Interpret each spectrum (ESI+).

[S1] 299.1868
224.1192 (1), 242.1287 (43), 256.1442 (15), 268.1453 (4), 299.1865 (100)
Likely formula C17H22N4O ([M+H]+, ion C17H23N4O+). Retention 66 s.
Peak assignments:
  242.1287 C14H16N3O+
  256.1442 C15H18N3O+
  268.1453 C16H18N3O+
  299.1865 precursor

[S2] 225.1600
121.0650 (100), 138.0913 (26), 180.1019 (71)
Composition C12H21N2O2+; not identified further. Likely class: Phenols. Retention 170 s.
Peak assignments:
  121.0650 C8H9O+
  138.0913 C8H12NO+
  180.1019 C10H14NO2+
Possible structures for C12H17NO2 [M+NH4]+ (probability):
  C4 0 N-Acyl Tyramine, CCCC(=O)NCCc1ccc(O)cc1, p=20%
  none of these, p=80%

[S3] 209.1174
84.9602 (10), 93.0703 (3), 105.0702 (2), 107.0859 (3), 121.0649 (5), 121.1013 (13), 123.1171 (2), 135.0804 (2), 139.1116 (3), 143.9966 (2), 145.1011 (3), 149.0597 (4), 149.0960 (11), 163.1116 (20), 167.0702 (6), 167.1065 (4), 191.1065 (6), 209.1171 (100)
Composition C12H17O3+; not identified further. Retention 201 s.
Peak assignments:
  93.0703 C7H9+
  105.0702 C8H9+
  107.0859 C8H11+
  121.0649 C8H9O+
  121.1013 C9H13+
  123.1171 C9H15+
  135.0804 C9H11O+
  139.1116 C9H15O+
  145.1011 C11H13+
  149.0597 C9H9O2+
  149.0960 C10H13O+
  163.1116 C11H15O+
  167.0702 C9H11O3+
  167.1065 C10H15O2+
  191.1065 C12H15O2+
  209.1171 precursor

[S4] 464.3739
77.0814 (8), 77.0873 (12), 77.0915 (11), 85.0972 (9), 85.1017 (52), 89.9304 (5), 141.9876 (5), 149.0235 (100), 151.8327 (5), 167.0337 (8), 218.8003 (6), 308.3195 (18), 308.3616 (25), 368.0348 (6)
Composition C28H50NO4+; not identified further. Likely class: Benzene and substituted derivatives. Retention 141 s.
Peak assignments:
  85.1017 C6H13+
  149.0235 C8H5O3+
  167.0337 C8H7O4+
Possible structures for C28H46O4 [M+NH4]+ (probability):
  Didecyl phthalate, CCCCCCCCCCOC(=O)c1ccccc1C(=O)OCCCCCCCCCC, p=30%
  none of these, p=70%

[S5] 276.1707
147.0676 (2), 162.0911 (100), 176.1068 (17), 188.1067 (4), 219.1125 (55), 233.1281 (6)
Composition C15H22N3O2+; not identified further. Likely class: Indoles and derivatives. Retention 164 s.
Peak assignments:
  162.0911 C10H12NO+
  176.1068 C11H14NO+
  188.1067 C12H14NO+
  219.1125 C12H15N2O2+
  233.1281 C13H17N2O2+

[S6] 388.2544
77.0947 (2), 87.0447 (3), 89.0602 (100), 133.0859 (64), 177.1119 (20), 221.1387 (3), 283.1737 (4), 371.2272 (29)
Octaethylene glycol, OCCOCCOCCOCCOCCOCCOCCOCCO; C16H34O9, [M+NH4]+. No standard was run. Likely class: Organooxygen compounds. Retention 185 s.
Peak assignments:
  89.0602 C4H9O2+
  133.0859 C6H13O3+
  177.1119 C8H17O4+
Possible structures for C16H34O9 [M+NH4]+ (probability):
  Octaethylene glycol, OCCOCCOCCOCCOCCOCCOCCOCCO, p=91%
  none of these, p=9%

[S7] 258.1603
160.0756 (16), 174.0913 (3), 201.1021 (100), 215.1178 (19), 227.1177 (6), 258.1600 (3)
Likely formula C15H19N3O ([M+H]+, ion C15H20N3O+). Retention 185 s.
Peak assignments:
  160.0756 C10H10NO+
  201.1021 C12H13N2O+
  215.1178 C13H15N2O+
  227.1177 C14H15N2O+
  258.1600 precursor

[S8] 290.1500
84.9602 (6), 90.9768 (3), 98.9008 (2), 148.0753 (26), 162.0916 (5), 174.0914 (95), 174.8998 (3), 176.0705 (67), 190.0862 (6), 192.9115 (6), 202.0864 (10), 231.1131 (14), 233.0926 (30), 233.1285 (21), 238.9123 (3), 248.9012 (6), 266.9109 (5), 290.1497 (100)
Best ion formula, uncertain: C15H20N3O3+. Likely class: Indoles and derivatives. Retention 98 s.
Peak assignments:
  148.0753 C9H10NO+
  162.0916 C10H12NO+
  174.0914 C11H12NO+
  176.0705 C10H10NO2+
  190.0862 C11H12NO2+
  202.0864 C12H12NO2+
  231.1131 C13H15N2O2+
  233.0926 C12H13N2O3+
  233.1285 C13H17N2O2+
  290.1497 precursor

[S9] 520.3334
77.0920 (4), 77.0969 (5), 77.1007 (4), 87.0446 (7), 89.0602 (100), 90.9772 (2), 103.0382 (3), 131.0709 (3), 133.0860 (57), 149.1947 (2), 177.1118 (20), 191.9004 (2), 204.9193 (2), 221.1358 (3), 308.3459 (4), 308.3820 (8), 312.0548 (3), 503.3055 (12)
undecaethylene glycol, OCCOCCOCCOCCOCCOCCOCCOCCOCCOCCOCCO; C22H46O12, [M+NH4]+. No standard was run. Likely class: Organooxygen compounds. Retention 204 s.
Peak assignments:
  87.0446 C4H7O2+
  89.0602 C4H9O2+
  133.0860 C6H13O3+
  177.1118 C8H17O4+
Possible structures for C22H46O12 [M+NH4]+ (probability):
  undecaethylene glycol, OCCOCCOCCOCCOCCOCCOCCOCCOCCOCCOCCO, p=94%
  none of these, p=6%

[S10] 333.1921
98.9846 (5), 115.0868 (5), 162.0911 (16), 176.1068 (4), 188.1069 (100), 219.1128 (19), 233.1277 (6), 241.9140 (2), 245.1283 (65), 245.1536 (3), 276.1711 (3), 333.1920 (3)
Composition C17H25N4O3+; not identified further. Another ion of the same compound would help confirm this. Retention 177 s.
Peak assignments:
  115.0868 C5H11N2O+
  162.0911 C10H12NO+
  188.1069 C12H14NO+
  219.1128 C12H15N2O2+
  245.1283 C14H17N2O2+
  333.1920 precursor

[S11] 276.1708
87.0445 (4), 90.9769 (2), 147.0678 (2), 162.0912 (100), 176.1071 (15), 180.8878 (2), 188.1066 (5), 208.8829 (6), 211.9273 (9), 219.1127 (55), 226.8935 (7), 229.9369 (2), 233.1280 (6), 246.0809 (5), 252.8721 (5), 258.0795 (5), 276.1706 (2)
Physostigmine, C15H21N3O2, [M+H]+, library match (level 2). SMILES CN=C(O)Oc1ccc2c(c1)C1(C)CCN(C)C1N2C. (Indoles and derivatives). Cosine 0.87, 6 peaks. Retention 195 s.
Peak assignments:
  162.0912 C10H12NO+
  176.1071 C11H14NO+
  188.1066 C12H14NO+
  219.1127 C12H15N2O2+
  233.1280 C13H17N2O2+
  276.1706 precursor

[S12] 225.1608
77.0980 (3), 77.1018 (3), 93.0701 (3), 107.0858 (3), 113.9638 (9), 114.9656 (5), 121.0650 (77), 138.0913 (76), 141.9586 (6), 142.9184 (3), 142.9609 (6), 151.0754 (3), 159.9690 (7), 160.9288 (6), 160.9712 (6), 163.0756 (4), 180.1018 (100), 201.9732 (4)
Composition C12H21N2O2+; not identified further. Likely class: Phenols. Retention 188 s.
Peak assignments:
  121.0650 C8H9O+
  138.0913 C8H12NO+
  180.1018 C10H14NO2+

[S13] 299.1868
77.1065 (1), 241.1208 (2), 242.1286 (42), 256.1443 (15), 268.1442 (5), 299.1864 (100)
Likely formula C17H22N4O ([M+H]+, ion C17H23N4O+). Retention 76 s.
Peak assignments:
  242.1286 C14H16N3O+
  256.1443 C15H18N3O+
  268.1442 C16H18N3O+
  299.1864 precursor

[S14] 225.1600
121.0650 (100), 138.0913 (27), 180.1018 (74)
Composition C12H21N2O2+; not identified further. Likely class: Phenols. Retention 181 s.
Peak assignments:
  121.0650 C8H9O+
  138.0913 C8H12NO+
  180.1018 C10H14NO2+

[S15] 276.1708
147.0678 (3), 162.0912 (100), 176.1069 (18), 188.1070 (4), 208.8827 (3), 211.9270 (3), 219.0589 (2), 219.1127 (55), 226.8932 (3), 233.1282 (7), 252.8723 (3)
Level 2: Physostigmine | C15H21N3O2 | [M+H]+ | CN=C(O)Oc1ccc2c(c1)C1(C)CCN(C)C1N2C No standard was run, so an isomer is possible. Class: Indoles and derivatives. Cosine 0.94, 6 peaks. Retention 181 s.
Peak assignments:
  162.0912 C10H12NO+
  176.1069 C11H14NO+
  188.1070 C12H14NO+
  219.1127 C12H15N2O2+
  233.1282 C13H17N2O2+

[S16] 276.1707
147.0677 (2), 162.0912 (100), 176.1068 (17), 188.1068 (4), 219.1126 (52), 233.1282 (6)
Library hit: Physostigmine; C15H21N3O2; [M+H]+; CN=C(O)Oc1ccc2c(c1)C1(C)CCN(C)C1N2C. (Indoles and derivatives). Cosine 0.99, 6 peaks. Retention 157 s.
Peak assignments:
  162.0912 C10H12NO+
  176.1068 C11H14NO+
  188.1068 C12H14NO+
  219.1126 C12H15N2O2+
  233.1282 C13H17N2O2+

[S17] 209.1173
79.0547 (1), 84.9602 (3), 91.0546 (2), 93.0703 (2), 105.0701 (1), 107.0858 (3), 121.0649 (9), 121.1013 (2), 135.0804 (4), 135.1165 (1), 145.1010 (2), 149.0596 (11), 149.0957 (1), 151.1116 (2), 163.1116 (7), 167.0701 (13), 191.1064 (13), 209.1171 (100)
Composition C12H17O3+; not identified further. Retention 206 s.
Peak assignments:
  79.0547 C6H7+
  91.0546 C7H7+
  93.0703 C7H9+
  105.0701 C8H9+
  107.0858 C8H11+
  121.0649 C8H9O+
  121.1013 C9H13+
  135.0804 C9H11O+
  135.1165 C10H15+
  145.1010 C11H13+
  149.0596 C9H9O2+
  149.0957 C10H13O+
  151.1116 C10H15O+
  163.1116 C11H15O+
  167.0701 C9H11O3+
  191.1064 C12H15O2+
  209.1171 precursor

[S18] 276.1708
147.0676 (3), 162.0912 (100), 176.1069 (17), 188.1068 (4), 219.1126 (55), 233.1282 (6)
Neutral formula C15H21N3O2 ([M+H]+); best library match Physostigmine, SMILES N1(C)c2ccc(OC(O)=NC)cc2C2(C)CCN(C)C12. (Organoheterocyclic compounds / Indoles and derivatives). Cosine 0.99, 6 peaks. Retention 171 s.
Peak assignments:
  162.0912 C10H12NO+
  176.1069 C11H14NO+
  188.1068 C12H14NO+
  219.1126 C12H15N2O2+
  233.1282 C13H17N2O2+

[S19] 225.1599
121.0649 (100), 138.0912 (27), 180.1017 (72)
Composition C12H21N2O2+; not identified further. Likely class: Phenols. Retention 175 s.
Peak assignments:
  121.0649 C8H9O+
  138.0912 C8H12NO+
  180.1017 C10H14NO2+
Possible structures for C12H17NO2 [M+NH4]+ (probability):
  C4 0 N-Acyl Tyramine, CCCC(=O)NCCc1ccc(O)cc1, p=20%
  none of these, p=80%

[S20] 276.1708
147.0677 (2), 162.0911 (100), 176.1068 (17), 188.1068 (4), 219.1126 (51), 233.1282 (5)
Putatively Physostigmine (C15H21N3O2, [M+H]+): CN=C(O)Oc1ccc2c(c1)C1(C)CCN(C)C1N2C. Compound class: Indoles and derivatives. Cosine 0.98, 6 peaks. Retention 152 s.
Peak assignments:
  162.0911 C10H12NO+
  176.1068 C11H14NO+
  188.1068 C12H14NO+
  219.1126 C12H15N2O2+
  233.1282 C13H17N2O2+

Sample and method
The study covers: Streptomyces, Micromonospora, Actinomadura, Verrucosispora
MS platform: Q Exactive
Study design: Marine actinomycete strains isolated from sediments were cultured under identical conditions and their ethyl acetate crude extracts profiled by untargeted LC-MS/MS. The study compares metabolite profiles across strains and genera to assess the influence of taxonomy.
This injection: medium: medium A1; method: Q Exactive, C18, positive mode; time: 7 days; strain: PTE-048; material: bacterial culture crude extract; extract: ethyl acetate
Title: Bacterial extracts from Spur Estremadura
